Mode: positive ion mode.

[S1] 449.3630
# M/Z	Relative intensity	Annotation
81.0702	43	C6H9+
95.0855	63	C7H11+
105.0701	35	C8H9+
107.0857	43	C8H11+
109.1014	44	C8H13+
119.0859	37	C9H11+
133.1014	35	C10H13+
145.1013	35	C11H13+
147.1169	39	C11H15+
205.1225	42	C13H17O2+
315.3049	63	C23H39+
339.3065	35
413.3418	100	C28H45O2+ loss of 2 H2O
431.3514	45	C28H47O3+ loss of H2O
Annotation: Ion formula C28H49O4+; adduct and structure open. Estimated probability 0.99. RT = 740 s

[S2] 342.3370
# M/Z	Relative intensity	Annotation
118.0863	84	C5H12NO2+
342.3375	100	C21H44NO2+ (precursor)
Annotation: Ion formula C21H44NO2+; adduct and structure open. Likely class: Carboxylic acids and derivatives. Estimated probability 1.00. RT = 745 s.
Possible structures for C21H44NO2 [M]+ (probability): (2-hexadecoxy-2-oxoethyl)-trimethylazanium, CCCCCCCCCCCCCCCCOC(=O)C[N+](C)(C)C 31% | something else 69%

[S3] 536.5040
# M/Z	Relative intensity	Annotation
79.0545	6	C6H7+
80.0498	8	C5H6N+
81.0700	6	C6H9+
85.1014	7	C6H13+
93.0700	7	C7H9+
94.0652	47	C6H8N+
95.0857	7	C7H11+
96.0808	6	C6H10N+
105.0701	6	C8H9+
119.0857	6	C9H11+
262.2530	100	C18H32N+
280.2638	11	C18H34NO+
309.2415	6
518.4952	9
Annotation: Ion C34H66NO3+, likely [M+H]+ of C34H65NO3; structure open. Estimated probability 0.99. RT = 751 s

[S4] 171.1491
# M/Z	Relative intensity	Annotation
83.0493	3
83.0857	16	C6H11+ loss of C3H8N2O
88.9527	17
89.0710	74	C3H9N2O+ loss of C6H10
93.0699	4	C7H9+ loss of C2H10N2O
97.0648	5	C6H9O+ loss of C3H10N2
106.9632	5
107.0857	4	C8H11+ loss of CH8N2O
111.0441	8
111.0804	5	C7H11O+ loss of C2H8N2
125.0962	4	C8H13O+ loss of CH6N2
147.9692	4
148.0182	4
171.1493	100	C9H19N2O+ (precursor)
Annotation: Ion C9H19N2O+, likely [M+H]+ of C9H18N2O; structure open. Estimated probability 0.96. RT = 816 s

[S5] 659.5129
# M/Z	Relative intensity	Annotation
79.0544	9	C6H7+
81.0700	13	C6H9+
83.0856	8	C6H11+
91.0543	8	C7H7+
94.0650	6	C6H8N+
95.0855	11	C7H11+
97.1011	5	C7H13+
109.1013	7	C8H13+
119.0854	7	C9H11+
133.1014	8	C10H13+
262.2529	63	C18H32N+
280.2635	28	C18H34NO+
500.4829	85	C34H62NO+
518.4933	100	C34H64NO2+
Annotation: Ion C36H72N2O6P+, likely [M+H]+ of C36H71N2O6P; structure open. Likely class: Organic phosphoric acids and derivatives. Estimated probability 1.00. RT = 788 s

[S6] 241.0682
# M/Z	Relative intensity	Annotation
93.0699	21	C7H9+
101.0600	25	C5H9O2+
107.0858	25
121.1012	21
135.0803	20
149.0965	22
159.0660	25	C7H11O4+ loss of C2H3NaO2
163.0750	30
163.1119	19
167.0702	19	C9H11O3+ loss of H3NaO3
177.0911	21
181.0474	100	C7H10NaO4+ loss of C2H4O2
181.0861	23
241.0682	61	C9H14NaO6+ (precursor)
Annotation: Ion C9H14NaO6+, likely [M+Na]+ of C9H14O6; structure open. Estimated probability 0.99. RT = 840 s.
Possible structures for C9H14O6 [M+Na]+ (probability): triacetin, CC(=O)OCC(COC(C)=O)OC(C)=O 16% | something else 84%

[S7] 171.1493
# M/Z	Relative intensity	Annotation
83.0857	11	C6H11+ loss of C3H8N2O
89.0711	66	C3H9N2O+ loss of C6H10
171.1493	100	C9H19N2O+ (precursor)
Annotation: Ion C9H19N2O+, likely [M+H]+ of C9H18N2O; structure open. Estimated probability 0.94. RT = 760 s.
Possible structures for C9H18N2O [M+H]+ (probability): 2-amino-N-cyclohexylpropanamide, CC(N)C(=O)NC1CCCCC1 8% | 2-(methylamino)-N-(1-methylcyclopentyl)acetamide, CNCC(=O)NC1(C)CCCC1 4% | 1-Cyclohexyl-3-ethylurea, CCNC(=O)NC1CCCCC1 4% | something else 84%

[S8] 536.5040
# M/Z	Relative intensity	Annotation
81.0701	3
93.0699	4
94.0652	13	C6H8N+
250.2529	5	C17H32N+
262.2529	100	C18H32N+
280.2632	14	C18H34NO+
518.4940	7	C34H64NO2+ loss of H2O
Annotation: Ion C34H66NO3+, likely [M+H]+ of C34H65NO3; structure open. Estimated probability 0.99. RT = 781 s

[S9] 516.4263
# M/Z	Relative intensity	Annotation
81.0701	49	C6H9+
83.0857	43	C6H11+
95.0856	52	C7H11+
97.1012	45	C7H13+
109.1013	56	C8H13+
111.1168	24	C8H15+
123.1168	22	C9H15+
155.1433	23	C10H19O+
173.1175	32	C9H17O3+
245.2264	63	C18H29+
263.2370	57	C18H31O+
281.2474	43	C18H33O2+
299.2579	100	C18H35O3+
313.2732	33	C19H37O3+
Annotation: Ion C29H58NO6+, likely [M+NH4]+ of C29H54O6; structure open. Estimated probability 0.97. RT = 743 s

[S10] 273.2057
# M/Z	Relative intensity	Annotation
83.0494	11	C5H7O+
97.0649	9	C6H9O+
101.0597	13	C5H9O2+
111.0441	76	C6H7O2+
115.0754	63	C6H11O2+
129.0546	42	C6H9O3+
143.0703	65	C7H11O3+
147.0655	7	C6H11O4+
161.0809	100	C7H13O4+
Annotation: Ion C15H29O4+, likely [M+H]+ of C15H28O4; structure open. Likely class: Fatty Acyls. Estimated probability 0.99. RT = 814 s

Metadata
Source given for the study: environmental samples
MS platform: Q Exactive
This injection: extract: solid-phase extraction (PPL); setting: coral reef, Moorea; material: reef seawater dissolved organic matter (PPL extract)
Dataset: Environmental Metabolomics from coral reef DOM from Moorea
